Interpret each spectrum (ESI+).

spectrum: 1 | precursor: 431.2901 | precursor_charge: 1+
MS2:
  57.0705|88 "C4H9+"
  58.0658|24
  60.0451|23
  74.0970|999 "C4H12N+"
  75.1003|47
  145.1011|25
  213.1634|32
  253.1587|120 "C18H21O+"
  254.1619|27
  299.1640|107 "C19H23O3+"
  300.1676|24
  313.2160|52 "C21H29O2+"
Assignment: The ion is C25H39N2O4+. Another ion of the same compound would help confirm this. Eluted at 5.7 min.

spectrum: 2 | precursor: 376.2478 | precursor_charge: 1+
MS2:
  60.0450|100
  109.1014|89 "C8H13+"
  119.0856|67 "C9H11+"
  121.1013|85
  125.0961|74 "C8H13O+"
  131.0855|103
  145.1011|336
  147.1168|235
  171.1167|141
  188.1068|64 "C12H14NO+"
  253.1947|193 "C19H25+"
  271.2055|181 "C19H27O+"
  299.2001|999 "C20H27O2+ (loss of C2H7NO2)"
  300.2032|252
Assignment: The ion is C22H34NO4+. Class: Prenol lipids. Eluted at 5.7 min.

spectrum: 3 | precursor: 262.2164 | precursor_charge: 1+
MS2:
  60.0450|419 "C2H6NO+"
  81.0704|236 "C6H9+"
  95.0859|298 "C7H11+"
  105.0702|366 "C8H9+"
  109.1014|320 "C8H13+"
  119.0856|567 "C9H11+"
  121.1013|302
  123.1169|204
  133.1012|294
  147.1168|490
  151.1117|387 "C10H15O+"
  203.1793|999 "C15H23+ (loss of C2H5NO)"
  205.1951|210 "C15H25+ (loss of C2H3NO)"
  262.2166|689 "C17H28NO+ (precursor)"
Assignment: The ion is C17H28NO+. Eluted at 5.7 min.

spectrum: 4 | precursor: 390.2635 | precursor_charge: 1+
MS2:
  58.0658|550 "C3H8N+"
  60.0450|903 "C2H6NO+"
  74.0970|632 "C4H12N+"
  81.0704|526 "C6H9+"
  109.1015|644 "C8H13+"
  121.1012|556
  131.0856|552
  145.1011|916
  149.0960|562 "C10H13O+"
  157.1012|656
  199.1481|526 "C15H19+"
  213.1636|999 "C16H21+"
  253.1949|666 "C19H25+"
  299.2002|914 "C20H27O2+ (loss of C3H9NO2)"
Assignment: The ion is C23H36NO4+. Eluted at 5.7 min.

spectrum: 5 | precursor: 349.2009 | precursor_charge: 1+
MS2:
  74.0970|601
  81.0703|553 "C6H9+"
  93.0702|608 "C7H9+"
  95.0859|664 "C7H11+"
  107.0857|724 "C8H11+"
  109.1013|718 "C8H13+"
  119.0855|513 "C9H11+"
  121.1012|629
  133.1012|646
  147.1165|600
  159.1168|531
  199.1479|999 "C15H19+"
  217.1584|944 "C15H21O+"
  251.1791|539 "C19H23+ (loss of CH6O5)"
Assignment: The ion is C20H29O5+. Eluted at 5.7 min.

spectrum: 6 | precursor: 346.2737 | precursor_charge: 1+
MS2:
  60.0451|404 "C2H6NO+"
  81.0704|224 "C6H9+"
  95.0859|235 "C7H11+"
  107.0858|241 "C8H11+"
  109.1015|303 "C8H13+"
  123.1169|270
  133.1012|227
  147.0804|205 "C10H11O+"
  159.1168|223
  199.1480|576 "C15H19+"
  213.1637|269 "C16H21+"
  269.2255|385
  287.2369|224 "C20H31O+ (loss of C2H5NO)"
  346.2743|999 "C22H36NO2+ (precursor)"
Assignment: The ion is C22H36NO2+. Class: Prenol lipids. Eluted at 5.7 min.

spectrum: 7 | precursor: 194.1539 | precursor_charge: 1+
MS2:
  60.0450|125 "C2H6NO+"
  79.0548|181 "C6H7+"
  81.0704|35
  93.0703|397 "C7H9+"
  94.0736|31
  98.0604|26
  107.0858|296 "C8H11+ (loss of C4H9NO)"
  108.0891|25
  109.1014|28
  135.1168|999
  136.1201|115
  152.1433|204 "C10H18N+ (loss of C2H2O)"
  153.1469|24
  194.1538|349 "C12H20NO+ (precursor)"
Assignment: The ion is C12H20NO+. Eluted at 5.7 min.

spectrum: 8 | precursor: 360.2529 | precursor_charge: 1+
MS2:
  60.0450|234 "C2H6NO+"
  109.1014|128 "C8H13+"
  121.1013|89
  133.1011|367
  147.1167|385
  173.1324|357
  193.1222|542 "C12H17O2+"
  199.1479|199 "C15H19+"
  245.1533|94 "C16H21O2+"
  255.2104|734 "C19H27+"
  256.2137|173
  301.2158|999 "C20H29O2+ (loss of C2H5NO)"
  302.2192|239
  360.2529|177 "C22H34NO3+ (precursor)"
Assignment: The ion is C22H34NO3+. Eluted at 5.7 min.

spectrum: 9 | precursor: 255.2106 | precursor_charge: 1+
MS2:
  83.0860|178 "C6H11+"
  97.1015|186 "C7H13+"
  131.0855|364
  133.1012|202
  143.0854|352 "C11H11+"
  155.0854|284 "C12H11+"
  157.1011|461
  159.1168|315
  171.1167|294
  173.1324|475
  185.1324|330
  199.1480|599 "C15H19+ (loss of C4H8)"
  211.1480|633 "C16H19+ (loss of C3H8)"
  255.2103|999 "C19H27+ (precursor)"
Assignment: The ion is C19H27+. Eluted at 5.7 min.

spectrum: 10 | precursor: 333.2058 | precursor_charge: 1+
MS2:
  81.0704|450 "C6H9+"
  95.0859|523 "C7H11+"
  107.0858|397 "C8H11+"
  109.1014|794 "C8H13+"
  119.0855|412 "C9H11+"
  121.1014|547
  125.0598|999 "C7H9O2+"
  133.1012|402
  149.0961|682 "C10H13O+"
  150.0995|406
  159.1169|404
  173.1324|420
  269.1897|410 "C19H25O+ (loss of CH2O2 + H2O)"
  274.2241|436
Assignment: The ion is C20H29O4+. Eluted at 5.7 min.

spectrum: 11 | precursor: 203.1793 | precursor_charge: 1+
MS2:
  69.0705|194 "C5H9+"
  81.0704|547 "C6H9+"
  93.0702|315 "C7H9+"
  95.0859|441 "C7H11+"
  105.0701|385 "C8H9+ (loss of C7H14)"
  107.0858|312 "C8H11+ (loss of C7H12)"
  109.1014|371 "C8H13+ (loss of C7H10)"
  119.0857|367 "C9H11+ (loss of C6H12)"
  121.1013|999
  133.1011|269
  147.1167|488
  149.1324|239
  161.1325|203
  203.1793|558 "C15H23+ (precursor)"
Assignment: The ion is C15H23+. Eluted at 5.7 min.

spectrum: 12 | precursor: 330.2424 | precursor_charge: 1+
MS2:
  60.0451|200 "C2H6NO+"
  95.0859|204 "C7H11+"
  107.0858|261 "C8H11+"
  109.1014|332 "C8H13+"
  133.1012|231
  147.0804|272 "C10H11O+"
  149.0961|999 "C10H13O+"
  173.1324|246
  199.1479|197 "C15H19+"
  253.1947|267 "C19H25+ (loss of C2H7NO2)"
  255.2108|237 "C19H27+ (loss of C2H5NO2)"
  271.2052|538 "C19H27O+ (loss of C2H5NO)"
  273.2209|318 "C19H29O+ (loss of C2H3NO)"
  330.2417|629 "C21H32NO2+ (precursor)"
Assignment: Ion formula probably C21H32NO2+. Eluted at 5.7 min.

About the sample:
Source given for the study: environmental samples
Instrument: Q Exactive HF
Preparation in this study: Soil extracts analysed by LC-MS/MS on a Q Exactive HF in positive mode.
Material: forest soil
Method: positive mode LC-MS/MS, Q Exactive HF
Setting: forest
Project: Tuebingen Forest Soil Meta-Metabolome
